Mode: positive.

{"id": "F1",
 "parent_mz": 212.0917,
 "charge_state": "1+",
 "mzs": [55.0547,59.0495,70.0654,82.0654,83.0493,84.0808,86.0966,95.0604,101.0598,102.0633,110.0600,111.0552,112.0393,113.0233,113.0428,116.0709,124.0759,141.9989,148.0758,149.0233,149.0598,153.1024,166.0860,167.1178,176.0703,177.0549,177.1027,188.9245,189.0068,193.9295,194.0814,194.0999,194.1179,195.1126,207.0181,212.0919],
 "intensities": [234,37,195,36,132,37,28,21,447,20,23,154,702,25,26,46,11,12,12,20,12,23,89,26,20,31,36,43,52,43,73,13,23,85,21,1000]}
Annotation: Likely formula C10H13NO4 ([M+H]+, ion C10H14NO4+). Estimated probability 0.90. tR 27 s.
Peaks:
- 212.0919: C10H14NO4+ precursor
- 194.0814: C10H12NO3+
- 177.0549: C10H9O3+
- 166.0860: C9H12NO2+
- 116.0709: C5H10NO2+
- 112.0393: C5H6NO2+
- 101.0598: C5H9O2+
- 84.0808: C5H10N+
- 83.0493: C5H7O+
- 82.0654: C5H8N+
- 70.0654: C4H8N+
- 59.0495: C3H7O+
- 55.0547: C4H7+

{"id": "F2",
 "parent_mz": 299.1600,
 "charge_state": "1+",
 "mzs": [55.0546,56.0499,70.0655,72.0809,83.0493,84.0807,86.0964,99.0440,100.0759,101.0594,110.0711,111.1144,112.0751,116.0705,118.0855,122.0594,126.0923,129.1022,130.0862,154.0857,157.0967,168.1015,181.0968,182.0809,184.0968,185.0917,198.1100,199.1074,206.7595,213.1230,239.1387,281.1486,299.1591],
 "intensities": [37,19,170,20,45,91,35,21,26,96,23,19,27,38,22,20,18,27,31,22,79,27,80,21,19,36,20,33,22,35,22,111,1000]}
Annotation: Ion formula C14H23N2O5+; adduct and structure open. Estimated probability 0.97. tR 28 s.
Peaks:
- 299.1591: C14H23N2O5+ precursor
- 239.1387: C12H19N2O3+
- 213.1230: C10H17N2O3+
- 199.1074: C9H15N2O3+
- 185.0917: C8H13N2O3+
- 184.0968: C9H14NO3+
- 182.0809: C9H12NO3+
- 181.0968: C9H13N2O2+
- 168.1015: C9H14NO2+
- 157.0967: C7H13N2O2+
- 154.0857: C8H12NO2+
- 130.0862: C6H12NO2+
- 129.1022: C6H13N2O+
- 126.0923: C7H12NO+
- 122.0594: C7H8NO+
- 118.0855: C5H12NO2+
- 116.0705: C5H10NO2+
- 112.0751: C6H10NO+
- 101.0594: C5H9O2+
- 100.0759: C5H10NO+
- 99.0440: C5H7O2+
- 86.0964: C5H12N+
- 84.0807: C5H10N+
- 83.0493: C5H7O+
- 72.0809: C4H10N+
- 70.0655: C4H8N+
- 56.0499: C3H6N+
- 55.0546: C4H7+

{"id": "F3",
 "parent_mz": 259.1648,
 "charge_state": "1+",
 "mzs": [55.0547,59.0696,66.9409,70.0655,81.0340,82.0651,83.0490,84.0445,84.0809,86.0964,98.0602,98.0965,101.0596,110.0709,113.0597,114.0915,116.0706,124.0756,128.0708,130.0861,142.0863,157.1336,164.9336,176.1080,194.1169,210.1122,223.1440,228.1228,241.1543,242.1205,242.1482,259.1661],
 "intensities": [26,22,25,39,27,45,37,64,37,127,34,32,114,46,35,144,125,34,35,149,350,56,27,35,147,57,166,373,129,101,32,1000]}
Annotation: Likely formula C12H22N2O4 ([M+H]+, ion C12H23N2O4+). Estimated probability 0.84. tR 33 s.
Peaks:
- 259.1661: C12H23N2O4+ precursor
- 241.1543: C12H21N2O3+
- 228.1228: C11H18NO4+
- 223.1440: C12H19N2O2+
- 210.1122: C11H16NO3+
- 194.1169: C11H16NO2+
- 176.1080: C11H14NO+
- 157.1336: C8H17N2O+
- 142.0863: C7H12NO2+
- 130.0861: C6H12NO2+
- 128.0708: C6H10NO2+
- 124.0756: C7H10NO+
- 116.0706: C5H10NO2+
- 114.0915: C6H12NO+
- 113.0597: C6H9O2+
- 101.0596: C5H9O2+
- 98.0965: C6H12N+
- 98.0602: C5H8NO+
- 86.0964: C5H12N+
- 84.0809: C5H10N+
- 84.0445: C4H6NO+
- 83.0490: C5H7O+
- 82.0651: C5H8N+
- 81.0340: C5H5O+
- 70.0655: C4H8N+
- 55.0547: C4H7+

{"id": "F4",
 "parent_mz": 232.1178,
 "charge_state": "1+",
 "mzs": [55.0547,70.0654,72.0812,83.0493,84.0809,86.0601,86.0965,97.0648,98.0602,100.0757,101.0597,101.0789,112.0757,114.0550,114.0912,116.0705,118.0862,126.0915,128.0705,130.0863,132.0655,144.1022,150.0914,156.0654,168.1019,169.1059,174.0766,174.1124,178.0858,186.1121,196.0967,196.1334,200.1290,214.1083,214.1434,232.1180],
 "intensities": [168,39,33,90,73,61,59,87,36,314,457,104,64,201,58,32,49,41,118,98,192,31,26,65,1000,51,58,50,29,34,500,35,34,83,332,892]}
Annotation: Ion formula C10H18NO5+; adduct and structure open. Estimated probability 1.00. tR 21 s.
Peaks:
- 232.1180: C10H18NO5+ precursor
- 214.1083: C10H16NO4+
- 196.0967: C10H14NO3+
- 174.1124: C8H16NO3+
- 174.0766: C7H12NO4+
- 168.1019: C9H14NO2+
- 156.0654: C7H10NO3+
- 132.0655: C5H10NO3+
- 130.0863: C6H12NO2+
- 128.0705: C6H10NO2+
- 126.0915: C7H12NO+
- 118.0862: C5H12NO2+
- 114.0912: C6H12NO+
- 114.0550: C5H8NO2+
- 112.0757: C6H10NO+
- 101.0597: C5H9O2+
- 100.0757: C5H10NO+
- 97.0648: C6H9O+
- 86.0965: C5H12N+
- 86.0601: C4H8NO+
- 84.0809: C5H10N+
- 83.0493: C5H7O+
- 55.0547: C4H7+

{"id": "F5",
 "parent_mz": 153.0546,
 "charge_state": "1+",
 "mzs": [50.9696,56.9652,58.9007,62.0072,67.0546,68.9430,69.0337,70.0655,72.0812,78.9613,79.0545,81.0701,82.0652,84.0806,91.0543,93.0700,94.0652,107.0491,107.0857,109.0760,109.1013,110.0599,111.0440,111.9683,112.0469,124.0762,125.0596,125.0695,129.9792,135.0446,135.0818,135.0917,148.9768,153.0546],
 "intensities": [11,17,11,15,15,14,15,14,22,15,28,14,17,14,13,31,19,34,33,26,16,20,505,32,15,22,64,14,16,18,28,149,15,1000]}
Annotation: Ion formula C8H9O3+; adduct and structure open. Estimated probability 0.99. tR 70 s.
Peaks:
- 153.0546: C8H9O3+ precursor
- 125.0596: C7H9O2+
- 111.0440: C6H7O2+
- 107.0491: C7H7O+
- 79.0545: C6H7+

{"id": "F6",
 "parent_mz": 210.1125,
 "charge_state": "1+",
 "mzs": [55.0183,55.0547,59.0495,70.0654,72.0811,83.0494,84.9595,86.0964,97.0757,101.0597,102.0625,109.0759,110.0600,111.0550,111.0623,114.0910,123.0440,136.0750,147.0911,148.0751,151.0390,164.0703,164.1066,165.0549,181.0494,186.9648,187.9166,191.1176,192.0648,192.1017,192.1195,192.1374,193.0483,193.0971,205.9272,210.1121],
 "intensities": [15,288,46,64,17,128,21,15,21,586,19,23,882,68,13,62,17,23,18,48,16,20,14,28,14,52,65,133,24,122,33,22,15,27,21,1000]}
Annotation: Ion formula C11H16NO3+; adduct and structure open. Estimated probability 0.99. tR 31 s.
Peaks:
- 210.1121: C11H16NO3+ precursor
- 192.1017: C11H14NO2+
- 148.0751: C9H10NO+
- 114.0910: C6H12NO+
- 110.0600: C6H8NO+
- 101.0597: C5H9O2+
- 83.0494: C5H7O+
- 70.0654: C4H8N+
- 59.0495: C3H7O+
- 55.0547: C4H7+

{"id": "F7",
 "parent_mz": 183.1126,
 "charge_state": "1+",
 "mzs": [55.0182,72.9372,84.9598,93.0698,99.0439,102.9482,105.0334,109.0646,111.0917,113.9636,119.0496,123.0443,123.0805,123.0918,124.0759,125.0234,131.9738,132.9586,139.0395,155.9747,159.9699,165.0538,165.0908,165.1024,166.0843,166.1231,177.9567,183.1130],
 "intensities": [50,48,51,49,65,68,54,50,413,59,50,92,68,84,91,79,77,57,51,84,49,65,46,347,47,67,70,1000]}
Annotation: Likely formula C9H14N2O2 ([M+H]+, ion C9H15N2O2+). Estimated probability 0.95. tR 64 s.
Peaks:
- 183.1130: C9H15N2O2+ precursor
- 165.1024: C9H13N2O+
- 124.0759: C7H10NO+
- 123.0918: C7H11N2+
- 123.0805: C8H11O+
- 123.0443: C7H7O2+
- 119.0496: C8H7O+
- 111.0917: C6H11N2+
- 109.0646: C7H9O+
- 105.0334: C7H5O+
- 99.0439: C5H7O2+
- 93.0698: C7H9+
- 55.0182: C3H3O+

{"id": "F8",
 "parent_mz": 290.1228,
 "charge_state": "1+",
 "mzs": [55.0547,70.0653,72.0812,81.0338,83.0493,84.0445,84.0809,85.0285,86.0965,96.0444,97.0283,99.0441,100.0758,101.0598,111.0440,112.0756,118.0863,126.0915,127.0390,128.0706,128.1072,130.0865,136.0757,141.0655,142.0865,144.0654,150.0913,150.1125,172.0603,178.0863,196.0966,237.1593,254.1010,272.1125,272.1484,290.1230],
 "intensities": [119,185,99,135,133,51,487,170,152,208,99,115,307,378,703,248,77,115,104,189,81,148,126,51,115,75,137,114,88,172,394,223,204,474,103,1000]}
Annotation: The ion is best explained as C12H20NO7+. tR 22 s.
Peaks:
- 290.1230: C12H20NO7+ precursor
- 272.1125: C12H18NO6+
- 196.0966: C10H14NO3+
- 178.0863: C10H12NO2+
- 172.0603: C7H10NO4+
- 150.1125: C6H16NO3+
- 150.0913: C9H12NO+
- 144.0654: C6H10NO3+
- 142.0865: C7H12NO2+
- 136.0757: C8H10NO+
- 130.0865: C6H12NO2+
- 128.1072: C7H14NO+
- 128.0706: C6H10NO2+
- 127.0390: C6H7O3+
- 126.0915: C7H12NO+
- 118.0863: C5H12NO2+
- 112.0756: C6H10NO+
- 111.0440: C6H7O2+
- 101.0598: C5H9O2+
- 100.0758: C5H10NO+
- 99.0441: C5H7O2+
- 97.0283: C5H5O2+
- 96.0444: C5H6NO+
- 86.0965: C5H12N+
- 85.0285: C4H5O2+
- 84.0809: C5H10N+
- 84.0445: C4H6NO+
- 83.0493: C5H7O+
- 81.0338: C5H5O+
- 72.0812: C4H10N+
- 70.0653: C4H8N+
- 55.0547: C4H7+

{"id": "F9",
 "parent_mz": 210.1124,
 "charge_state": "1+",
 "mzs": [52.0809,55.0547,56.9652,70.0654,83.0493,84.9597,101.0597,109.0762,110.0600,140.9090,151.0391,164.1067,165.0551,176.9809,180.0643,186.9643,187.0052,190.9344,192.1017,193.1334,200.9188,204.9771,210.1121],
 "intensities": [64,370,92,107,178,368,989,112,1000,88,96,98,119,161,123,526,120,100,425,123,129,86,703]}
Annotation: Likely formula C11H15NO3 ([M+H]+, ion C11H16NO3+). Estimated probability 0.92. tR 69 s.
Peaks:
- 210.1121: C11H16NO3+ precursor
- 192.1017: C11H14NO2+
- 165.0551: C9H9O3+
- 164.1067: C10H14NO+
- 151.0391: C8H7O3+
- 110.0600: C6H8NO+
- 101.0597: C5H9O2+
- 83.0493: C5H7O+
- 70.0654: C4H8N+
- 55.0547: C4H7+
Possible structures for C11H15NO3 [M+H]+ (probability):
- 5-(4-aminophenoxy)pentanoic acid, Nc1ccc(OCCCCC(=O)O)cc1 0.11
- CC(CCOc1ccc(N)cc1)C(=O)O (in silico) 0.09
- none of these 0.80

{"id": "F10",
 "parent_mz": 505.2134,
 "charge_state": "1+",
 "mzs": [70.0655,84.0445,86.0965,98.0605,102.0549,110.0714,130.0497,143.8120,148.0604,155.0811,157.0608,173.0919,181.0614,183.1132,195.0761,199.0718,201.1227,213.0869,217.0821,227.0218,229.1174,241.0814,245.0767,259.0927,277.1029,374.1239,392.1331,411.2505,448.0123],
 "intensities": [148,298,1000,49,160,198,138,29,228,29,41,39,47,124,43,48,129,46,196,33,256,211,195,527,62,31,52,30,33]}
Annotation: Likely formula C20H32N4O11 ([M+H]+, ion C20H33N4O11+). Likely class: Polypeptides. Estimated probability 0.99. tR 27 s.
Peaks:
- 392.1331: C19H22NO8+
- 277.1029: C10H17N2O7+
- 259.0927: C10H15N2O6+
- 245.0767: C9H13N2O6+
- 241.0814: C10H13N2O5+
- 229.1174: C10H17N2O4+
- 217.0821: C8H13N2O5+
- 213.0869: C9H13N2O4+
- 201.1227: C9H17N2O3+
- 199.0718: C8H11N2O4+
- 195.0761: C9H11N2O3+
- 183.1132: C9H15N2O2+
- 181.0614: C8H9N2O3+
- 157.0608: C6H9N2O3+
- 148.0604: C5H10NO4+
- 130.0497: C5H8NO3+
- 110.0714: C5H8N3+
- 102.0549: C4H8NO2+
- 98.0605: C5H8NO+
- 86.0965: C5H12N+
- 84.0445: C4H6NO+
- 70.0655: C4H8N+
Possible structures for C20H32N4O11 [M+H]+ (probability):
- CCC(C)C(N)C(=O)NC(CC(=O)O)C(=O)NC(CCC(=O)O)C(=O)NC(CCC(=O)O)C(=O)O (in silico) 0.15
- none of these 0.85

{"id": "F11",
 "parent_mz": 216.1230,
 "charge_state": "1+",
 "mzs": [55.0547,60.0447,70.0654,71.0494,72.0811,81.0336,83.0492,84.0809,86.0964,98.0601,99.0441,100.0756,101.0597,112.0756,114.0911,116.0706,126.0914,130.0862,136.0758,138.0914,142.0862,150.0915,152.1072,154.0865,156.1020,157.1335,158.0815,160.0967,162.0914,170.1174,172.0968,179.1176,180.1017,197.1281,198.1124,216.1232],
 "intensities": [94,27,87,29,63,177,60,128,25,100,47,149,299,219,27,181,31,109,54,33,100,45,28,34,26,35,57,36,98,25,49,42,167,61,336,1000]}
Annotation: Ion formula C10H18NO4+; adduct and structure open. Estimated probability 1.00. tR 20 s.
Peaks:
- 216.1232: C10H18NO4+ precursor
- 198.1124: C10H16NO3+
- 180.1017: C10H14NO2+
- 172.0968: C8H14NO3+
- 170.1174: C9H16NO2+
- 162.0914: C10H12NO+
- 160.0967: C7H14NO3+
- 158.0815: C7H12NO3+
- 156.1020: C8H14NO2+
- 154.0865: C8H12NO2+
- 152.1072: C9H14NO+
- 150.0915: C9H12NO+
- 142.0862: C7H12NO2+
- 138.0914: C8H12NO+
- 136.0758: C8H10NO+
- 130.0862: C6H12NO2+
- 126.0914: C7H12NO+
- 116.0706: C5H10NO2+
- 114.0911: C6H12NO+
- 112.0756: C6H10NO+
- 101.0597: C5H9O2+
- 100.0756: C5H10NO+
- 99.0441: C5H7O2+
- 98.0601: C5H8NO+
- 86.0964: C5H12N+
- 84.0809: C5H10N+
- 83.0492: C5H7O+
- 81.0336: C5H5O+
- 72.0811: C4H10N+
- 71.0494: C4H7O+
- 70.0654: C4H8N+
- 60.0447: C2H6NO+
- 55.0547: C4H7+

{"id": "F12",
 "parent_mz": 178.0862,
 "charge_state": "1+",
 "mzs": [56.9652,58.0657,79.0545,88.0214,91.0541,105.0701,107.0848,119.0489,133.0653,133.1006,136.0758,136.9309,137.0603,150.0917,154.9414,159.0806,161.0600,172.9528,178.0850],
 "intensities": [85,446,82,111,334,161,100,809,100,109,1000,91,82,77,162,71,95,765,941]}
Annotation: Ion formula C10H12NO2+; adduct and structure open. Estimated probability 0.99. tR 64 s.
Peaks:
- 178.0850: C10H12NO2+ precursor
- 161.0600: C10H9O2+
- 150.0917: C9H12NO+
- 137.0603: C8H9O2+
- 136.0758: C8H10NO+
- 133.0653: C9H9O+
- 119.0489: C8H7O+
- 107.0848: C8H11+
- 105.0701: C8H9+
- 91.0541: C7H7+
- 79.0545: C6H7+
- 58.0657: C3H8N+
Possible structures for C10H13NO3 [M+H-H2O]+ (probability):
- N-Acetyldopamine, CC(=O)NCCc1ccc(O)c(O)c1 0.17
- none of these 0.83

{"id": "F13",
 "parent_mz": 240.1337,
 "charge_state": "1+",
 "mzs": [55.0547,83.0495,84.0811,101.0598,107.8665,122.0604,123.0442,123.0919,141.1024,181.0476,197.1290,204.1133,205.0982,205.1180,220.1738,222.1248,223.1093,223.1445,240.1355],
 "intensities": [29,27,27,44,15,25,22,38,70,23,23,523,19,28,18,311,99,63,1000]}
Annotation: Likely formula C11H17N3O3 ([M+H]+, ion C11H18N3O3+). Estimated probability 0.93. tR 35 s.
Peaks:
- 240.1355: C11H18N3O3+ precursor
- 204.1133: C11H14N3O+
- 197.1290: C10H17N2O2+
- 141.1024: C7H13N2O+
- 123.0919: C7H11N2+
- 123.0442: C7H7O2+
- 122.0604: C7H8NO+
- 101.0598: C5H9O2+
- 84.0811: C5H10N+
- 83.0495: C5H7O+
- 55.0547: C4H7+

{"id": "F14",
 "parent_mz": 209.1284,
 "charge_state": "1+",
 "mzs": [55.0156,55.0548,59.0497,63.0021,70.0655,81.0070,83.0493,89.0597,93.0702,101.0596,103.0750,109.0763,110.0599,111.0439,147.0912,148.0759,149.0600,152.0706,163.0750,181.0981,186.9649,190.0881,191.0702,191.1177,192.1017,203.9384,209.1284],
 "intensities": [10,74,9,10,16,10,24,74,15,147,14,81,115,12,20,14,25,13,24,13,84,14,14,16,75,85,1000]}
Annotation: Ion formula C11H17N2O2+; adduct and structure open. Estimated probability 0.93. tR 67 s.
Peaks:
- 209.1284: C11H17N2O2+ precursor
- 192.1017: C11H14NO2+
- 191.1177: C11H15N2O+
- 181.0981: C9H13N2O2+
- 163.0750: C10H11O2+
- 152.0706: C8H10NO2+
- 149.0600: C9H9O2+
- 148.0759: C9H10NO+
- 147.0912: C9H11N2+
- 111.0439: C6H7O2+
- 110.0599: C6H8NO+
- 109.0763: C6H9N2+
- 103.0750: C5H11O2+
- 101.0596: C5H9O2+
- 93.0702: C7H9+
- 83.0493: C5H7O+
- 70.0655: C4H8N+
- 59.0497: C3H7O+
- 55.0548: C4H7+

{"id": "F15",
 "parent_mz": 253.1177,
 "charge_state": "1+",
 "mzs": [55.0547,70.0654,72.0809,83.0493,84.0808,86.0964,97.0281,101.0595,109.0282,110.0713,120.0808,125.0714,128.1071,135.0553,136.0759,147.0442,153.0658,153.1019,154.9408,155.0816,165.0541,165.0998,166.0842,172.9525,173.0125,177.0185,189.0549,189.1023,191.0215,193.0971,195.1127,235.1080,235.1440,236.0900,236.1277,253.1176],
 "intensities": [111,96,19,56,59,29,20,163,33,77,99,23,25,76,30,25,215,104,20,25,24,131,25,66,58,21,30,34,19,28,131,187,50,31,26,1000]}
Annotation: Ion formula probably C12H17N2O4+. This ion alone may not settle the call. Estimated probability 0.90. tR 27 s.
Peaks:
- 253.1176: C12H17N2O4+ precursor
- 235.1080: C12H15N2O3+
- 195.1127: C10H15N2O2+
- 193.0971: C10H13N2O2+
- 189.1023: C11H13N2O+
- 189.0549: C11H9O3+
- 165.0541: C9H9O3+
- 155.0816: C7H11N2O2+
- 153.1019: C8H13N2O+
- 153.0658: C7H9N2O2+
- 147.0442: C9H7O2+
- 136.0759: C8H10NO+
- 135.0553: C7H7N2O+
- 128.1071: C7H14NO+
- 125.0714: C6H9N2O+
- 120.0808: C8H10N+
- 109.0282: C6H5O2+
- 101.0595: C5H9O2+
- 97.0281: C5H5O2+
- 86.0964: C5H12N+
- 84.0808: C5H10N+
- 83.0493: C5H7O+
- 72.0809: C4H10N+
- 70.0654: C4H8N+
- 55.0547: C4H7+

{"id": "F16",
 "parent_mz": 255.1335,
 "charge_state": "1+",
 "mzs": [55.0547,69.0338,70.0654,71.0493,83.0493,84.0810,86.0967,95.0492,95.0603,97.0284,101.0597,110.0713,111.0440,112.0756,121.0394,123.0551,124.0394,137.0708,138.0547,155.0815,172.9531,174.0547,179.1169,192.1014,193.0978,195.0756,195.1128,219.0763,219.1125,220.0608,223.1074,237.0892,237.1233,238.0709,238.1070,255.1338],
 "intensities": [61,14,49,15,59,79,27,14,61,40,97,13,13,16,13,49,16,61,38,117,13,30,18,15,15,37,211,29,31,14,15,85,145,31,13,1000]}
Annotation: Ion formula C12H19N2O4+; adduct and structure open. Estimated probability 0.97. tR 22 s.
Peaks:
- 255.1338: C12H19N2O4+ precursor
- 238.1070: C12H16NO4+
- 237.1233: C12H17N2O3+
- 223.1074: C11H15N2O3+
- 219.1125: C12H15N2O2+
- 195.1128: C10H15N2O2+
- 195.0756: C9H11N2O3+
- 193.0978: C10H13N2O2+
- 192.1014: C11H14NO2+
- 174.0547: C10H8NO2+
- 155.0815: C7H11N2O2+
- 138.0547: C7H8NO2+
- 137.0708: C7H9N2O+
- 124.0394: C6H6NO2+
- 123.0551: C6H7N2O+
- 121.0394: C6H5N2O+
- 112.0756: C6H10NO+
- 111.0440: C6H7O2+
- 101.0597: C5H9O2+
- 97.0284: C5H5O2+
- 95.0603: C5H7N2+
- 95.0492: C6H7O+
- 86.0967: C5H12N+
- 84.0810: C5H10N+
- 83.0493: C5H7O+
- 71.0493: C4H7O+
- 70.0654: C4H8N+
- 69.0338: C4H5O+
- 55.0547: C4H7+

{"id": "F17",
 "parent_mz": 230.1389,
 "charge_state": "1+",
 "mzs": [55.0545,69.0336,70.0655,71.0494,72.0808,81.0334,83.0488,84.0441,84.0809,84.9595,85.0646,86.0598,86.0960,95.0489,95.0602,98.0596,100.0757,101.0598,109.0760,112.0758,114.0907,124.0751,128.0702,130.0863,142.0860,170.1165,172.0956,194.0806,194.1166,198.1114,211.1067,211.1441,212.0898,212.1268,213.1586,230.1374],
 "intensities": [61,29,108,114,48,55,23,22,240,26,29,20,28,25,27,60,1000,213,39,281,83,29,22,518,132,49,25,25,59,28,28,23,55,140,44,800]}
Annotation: Ion formula C11H20NO4+; adduct and structure open. Estimated probability 1.00. tR 24 s.
Peaks:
- 230.1374: C11H20NO4+ precursor
- 142.0860: C7H12NO2+
- 130.0863: C6H12NO2+
- 114.0907: C6H12NO+
- 112.0758: C6H10NO+
- 101.0598: C5H9O2+
- 100.0757: C5H10NO+
- 98.0596: C5H8NO+
- 84.0809: C5H10N+
- 81.0334: C5H5O+
- 72.0808: C4H10N+
- 71.0494: C4H7O+
- 70.0655: C4H8N+
- 55.0545: C4H7+

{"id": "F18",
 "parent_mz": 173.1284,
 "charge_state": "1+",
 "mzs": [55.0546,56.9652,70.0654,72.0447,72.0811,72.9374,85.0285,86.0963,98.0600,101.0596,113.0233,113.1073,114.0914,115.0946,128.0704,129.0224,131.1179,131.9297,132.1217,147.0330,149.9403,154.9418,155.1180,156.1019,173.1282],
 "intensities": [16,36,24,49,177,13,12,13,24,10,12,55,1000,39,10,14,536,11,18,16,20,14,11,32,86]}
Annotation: Ion formula C8H17N2O2+; adduct and structure open. Likely class: Carboxylic acids and derivatives. May be an in-source fragment. Estimated probability 1.00. tR 27 s.
Peaks:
- 173.1282: C8H17N2O2+ precursor
- 131.1179: C6H15N2O+
- 114.0914: C6H12NO+
- 113.1073: C6H13N2+
- 72.0811: C4H10N+
- 72.0447: C3H6NO+

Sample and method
Acquired on: Q Exactive
Sample: run type: blank
Title: SEED - Saliva Dataset
Tags: saliva, human, SEED
